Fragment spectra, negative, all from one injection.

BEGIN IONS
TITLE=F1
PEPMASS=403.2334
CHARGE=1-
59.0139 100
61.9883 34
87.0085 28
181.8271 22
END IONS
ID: Composition C20H35O8-; not identified further. Elutes at 0.3 min. Collision energy 30.
Peak assignments: 87.0085 C3H3O3- | 59.0139 C2H3O2-

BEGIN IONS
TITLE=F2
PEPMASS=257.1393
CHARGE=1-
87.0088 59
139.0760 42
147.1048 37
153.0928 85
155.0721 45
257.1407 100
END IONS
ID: Composition C13H21O5-; not identified further. Elutes at 0.3 min. Collision energy 30.
Peak assignments: 257.1407 C13H21O5- (precursor) | 155.0721 C8H11O3- (C5H10O2 lost) | 153.0928 C9H13O2- (C4H8O3 lost) | 139.0760 C8H11O2- (C5H10O3 lost) | 87.0088 C3H3O3- (C10H18O2 lost)

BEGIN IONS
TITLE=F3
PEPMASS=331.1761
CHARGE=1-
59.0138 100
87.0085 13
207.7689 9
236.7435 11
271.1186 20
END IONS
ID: Composition C16H27O7-; not identified further. Elutes at 0.4 min. Collision energy 30.
Peak assignments: 271.1186 C13H19O6- (C3H8O lost) | 87.0085 C3H3O3- | 59.0138 C2H3O2-

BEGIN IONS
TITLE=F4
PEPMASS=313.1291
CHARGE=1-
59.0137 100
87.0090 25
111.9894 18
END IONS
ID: Composition C15H21O7-; not identified further. Elutes at 0.3 min. Collision energy 30.
Peak assignments: 87.0090 C3H3O3- | 59.0137 C2H3O2-

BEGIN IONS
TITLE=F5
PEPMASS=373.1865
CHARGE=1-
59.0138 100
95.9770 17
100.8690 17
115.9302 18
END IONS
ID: Composition C18H29O8-; not identified further. Elutes at 0.2 min. Collision energy 30.
Peak assignments: 59.0138 C2H3O2-

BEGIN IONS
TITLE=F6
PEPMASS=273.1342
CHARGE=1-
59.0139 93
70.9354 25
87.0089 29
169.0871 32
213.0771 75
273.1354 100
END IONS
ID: Composition C13H21O6-; not identified further. Elutes at 0.4 min. Collision energy 30.
Peak assignments: 273.1354 C13H21O6- (precursor) | 213.0771 C10H13O5- (C3H8O lost) | 169.0871 C9H13O3- (C4H8O3 lost) | 87.0089 C3H3O3- (C10H18O3 lost) | 59.0139 C2H3O2-

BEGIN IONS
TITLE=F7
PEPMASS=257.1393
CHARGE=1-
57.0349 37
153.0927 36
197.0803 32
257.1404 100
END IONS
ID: Composition C13H21O5-; not identified further. Elutes at 0.4 min. Collision energy 30.
Structure candidates for C13H22O5 [M-H]-, most likely first: 3-acetyl-1,1-di(propan-2-yloxy)pentane-2,4-dione, CC(=O)C(C(C)=O)C(=O)C(OC(C)C)OC(C)C 0.09 | propyl 6-(2-methyl-1,3-dioxolan-2-yl)-3-oxohexanoate, CCCOC(=O)CC(=O)CCCC1(C)OCCO1 0.08 | not listed 0.83
Peak assignments: 257.1404 C13H21O5- (precursor) | 153.0927 C9H13O2- (C4H8O3 lost) | 57.0349 C3H5O-

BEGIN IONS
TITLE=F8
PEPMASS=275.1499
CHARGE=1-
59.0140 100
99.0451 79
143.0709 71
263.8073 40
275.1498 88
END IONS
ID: Composition C13H23O6-; not identified further. Elutes at 0.3 min. Collision energy 30.
Peak assignments: 275.1498 C13H23O6- (precursor) | 143.0709 C7H11O3- (C6H12O3 lost) | 99.0451 C5H7O2- (C8H16O4 lost) | 59.0140 C2H3O2-

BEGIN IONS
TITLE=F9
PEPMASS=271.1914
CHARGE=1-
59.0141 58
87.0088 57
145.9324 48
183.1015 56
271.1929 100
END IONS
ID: Composition C15H27O4-; not identified further. Elutes at 0.3 min. Collision energy 30.
Peak assignments: 271.1929 C15H27O4- (precursor) | 87.0088 C3H3O3- (C12H24O lost) | 59.0141 C2H3O2-

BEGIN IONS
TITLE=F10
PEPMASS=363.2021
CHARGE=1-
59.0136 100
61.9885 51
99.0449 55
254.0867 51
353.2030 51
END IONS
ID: Composition C17H31O8-; not identified further. Elutes at 0.2 min. Collision energy 30.
Peak assignments: 99.0449 C5H7O2- | 59.0136 C2H3O2-

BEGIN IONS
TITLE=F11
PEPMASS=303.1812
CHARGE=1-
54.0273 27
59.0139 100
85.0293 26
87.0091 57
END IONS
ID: Composition C15H27O6-; not identified further. Elutes at 0.3 min. Collision energy 30.
Peak assignments: 87.0091 C3H3O3- | 85.0293 C4H5O2- | 59.0139 C2H3O2-

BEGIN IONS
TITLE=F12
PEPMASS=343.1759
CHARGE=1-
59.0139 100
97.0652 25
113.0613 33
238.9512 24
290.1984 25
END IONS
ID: Composition C17H27O7-; not identified further. Elutes at 0.3 min. Collision energy 30.
Peak assignments: 113.0613 C6H9O2- | 97.0652 C6H9O- | 59.0139 C2H3O2-

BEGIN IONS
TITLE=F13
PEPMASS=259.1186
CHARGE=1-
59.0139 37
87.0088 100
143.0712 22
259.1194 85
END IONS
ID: Composition C12H19O6-; not identified further. Elutes at 0.3 min. Collision energy 30.
Peak assignments: 259.1194 C12H19O6- (precursor) | 143.0712 C7H11O3- (C5H8O3 lost) | 87.0088 C3H3O3- (C9H16O3 lost) | 59.0139 C2H3O2-

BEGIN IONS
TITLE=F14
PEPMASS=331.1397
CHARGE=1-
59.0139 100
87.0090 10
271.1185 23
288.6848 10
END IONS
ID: Composition C15H23O8-; not identified further. Elutes at 0.2 min. Collision energy 30.
Peak assignments: 271.1185 C13H19O6- (C2H4O2 lost) | 87.0090 C3H3O3- | 59.0139 C2H3O2-

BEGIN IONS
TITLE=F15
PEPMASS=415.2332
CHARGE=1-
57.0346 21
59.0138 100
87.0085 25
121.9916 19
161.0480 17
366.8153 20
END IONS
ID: Composition C21H35O8-; not identified further. Elutes at 0.3 min. Collision energy 30.
Peak assignments: 87.0085 C3H3O3- | 59.0138 C2H3O2- | 57.0346 C3H5O-

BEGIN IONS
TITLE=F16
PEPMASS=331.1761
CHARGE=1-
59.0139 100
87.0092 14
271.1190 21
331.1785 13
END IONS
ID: Composition C16H27O7-; not identified further. Elutes at 0.3 min. Collision energy 30.
Peak assignments: 331.1785 C16H27O7- (precursor) | 271.1190 C13H19O6- (C3H8O lost) | 87.0092 C3H3O3- | 59.0139 C2H3O2-

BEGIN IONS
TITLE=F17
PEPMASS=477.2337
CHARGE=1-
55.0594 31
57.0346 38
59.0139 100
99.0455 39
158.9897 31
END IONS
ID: Composition C22H37O11-; not identified further. Elutes at 0.3 min. Collision energy 30.
Peak assignments: 99.0455 C5H7O2- | 59.0139 C2H3O2- | 57.0346 C3H5O-

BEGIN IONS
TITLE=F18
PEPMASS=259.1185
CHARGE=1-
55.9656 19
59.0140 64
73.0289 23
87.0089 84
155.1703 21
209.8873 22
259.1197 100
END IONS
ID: Composition C12H19O6-; not identified further. Elutes at 0.2 min. Collision energy 30.
Peak assignments: 259.1197 C12H19O6- (precursor) | 87.0089 C3H3O3- (C9H16O3 lost) | 73.0289 C3H5O2- (C9H14O4 lost) | 59.0140 C2H3O2-

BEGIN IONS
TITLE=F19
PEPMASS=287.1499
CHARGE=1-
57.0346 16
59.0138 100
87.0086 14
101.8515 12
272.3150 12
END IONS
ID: Composition C14H23O6-; not identified further. Elutes at 0.3 min. Collision energy 30.
Peak assignments: 87.0086 C3H3O3- | 59.0138 C2H3O2- | 57.0346 C3H5O-

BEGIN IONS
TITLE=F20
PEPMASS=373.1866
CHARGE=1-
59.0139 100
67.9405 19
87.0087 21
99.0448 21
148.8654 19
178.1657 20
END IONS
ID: Composition C18H29O8-; not identified further. Elutes at 0.3 min. Collision energy 30.
Peak assignments: 99.0448 C5H7O2- | 87.0087 C3H3O3- | 59.0139 C2H3O2-

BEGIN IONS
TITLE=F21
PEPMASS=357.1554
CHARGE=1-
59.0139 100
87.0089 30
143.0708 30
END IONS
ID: Composition C17H25O8-; not identified further. Elutes at 0.3 min. Collision energy 30.
Peak assignments: 143.0708 C7H11O3- | 87.0089 C3H3O3- | 59.0139 C2H3O2-

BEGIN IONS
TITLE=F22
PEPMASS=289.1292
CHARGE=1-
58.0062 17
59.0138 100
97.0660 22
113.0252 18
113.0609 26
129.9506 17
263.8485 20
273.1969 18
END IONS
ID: Composition C13H21O7-; not identified further. Elutes at 0.4 min. Collision energy 30.
Peak assignments: 113.0609 C6H9O2- (C7H12O5 lost) | 113.0252 C5H5O3- (C8H16O4 lost) | 97.0660 C6H9O- (C7H12O6 lost) | 59.0138 C2H3O2-

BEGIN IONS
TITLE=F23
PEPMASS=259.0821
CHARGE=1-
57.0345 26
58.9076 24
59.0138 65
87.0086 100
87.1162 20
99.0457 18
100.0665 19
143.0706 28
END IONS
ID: Composition C11H15O7-; not identified further. Elutes at 0.4 min. Collision energy 30.
Peak assignments: 143.0706 C7H11O3- (C4H4O4 lost) | 99.0457 C5H7O2- (C6H8O5 lost) | 87.0086 C3H3O3- (C8H12O4 lost) | 59.0138 C2H3O2- | 57.0345 C3H5O-

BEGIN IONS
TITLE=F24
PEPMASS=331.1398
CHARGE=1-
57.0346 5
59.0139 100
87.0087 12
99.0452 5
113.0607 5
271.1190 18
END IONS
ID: Composition C15H23O8-; not identified further. Elutes at 0.3 min. Collision energy 30.
Peak assignments: 271.1190 C13H19O6- (C2H4O2 lost) | 113.0607 C6H9O2- | 99.0452 C5H7O2- | 87.0087 C3H3O3- | 59.0139 C2H3O2- | 57.0346 C3H5O-

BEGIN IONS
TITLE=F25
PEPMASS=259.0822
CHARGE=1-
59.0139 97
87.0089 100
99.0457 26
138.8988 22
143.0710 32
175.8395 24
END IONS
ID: Composition C11H15O7-; not identified further. Elutes at 0.2 min. Collision energy 30.
Peak assignments: 143.0710 C7H11O3- (C4H4O4 lost) | 99.0457 C5H7O2- (C6H8O5 lost) | 87.0089 C3H3O3- (C8H12O4 lost) | 59.0139 C2H3O2-

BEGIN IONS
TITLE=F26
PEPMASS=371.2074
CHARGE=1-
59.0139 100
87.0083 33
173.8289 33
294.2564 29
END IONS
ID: Composition C19H31O7-; not identified further. Elutes at 0.2 min. Collision energy 30.
Peak assignments: 87.0083 C3H3O3- | 59.0139 C2H3O2-

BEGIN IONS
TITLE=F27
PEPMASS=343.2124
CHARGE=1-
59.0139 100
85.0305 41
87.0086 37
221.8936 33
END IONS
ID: Composition C18H31O6-; not identified further. Elutes at 0.2 min. Collision energy 30.
Peak assignments: 87.0086 C3H3O3- | 85.0305 C4H5O2- | 59.0139 C2H3O2-

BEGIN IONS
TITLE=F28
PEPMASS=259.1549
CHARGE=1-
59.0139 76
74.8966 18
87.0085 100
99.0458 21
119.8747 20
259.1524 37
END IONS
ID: Composition C13H23O5-; not identified further. Elutes at 0.4 min. Collision energy 30.
Peak assignments: 259.1524 C13H23O5- (precursor) | 99.0458 C5H7O2- (C8H16O3 lost) | 87.0085 C3H3O3- (C10H20O2 lost) | 59.0139 C2H3O2-

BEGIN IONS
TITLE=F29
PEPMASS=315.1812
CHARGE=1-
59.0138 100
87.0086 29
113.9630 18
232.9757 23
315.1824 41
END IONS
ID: Composition C16H27O6-; not identified further. Elutes at 0.4 min. Collision energy 30.
Peak assignments: 315.1824 C16H27O6- (precursor) | 87.0086 C3H3O3- | 59.0138 C2H3O2-

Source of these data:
Organism: Caenorhabditis elegans
Acquired on: Thermo Orbitrap ID-X Tribrid
Preparation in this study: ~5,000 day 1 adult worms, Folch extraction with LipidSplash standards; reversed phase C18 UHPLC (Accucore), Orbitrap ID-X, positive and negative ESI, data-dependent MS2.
Time: day 1 adult
Medium: NGM plates with OP50, 51 mM NaCl
Genotype: osm-8(dr170) mutant
Method: negative mode lipidomics, C18
Material: whole worms (day 1 adults)
Data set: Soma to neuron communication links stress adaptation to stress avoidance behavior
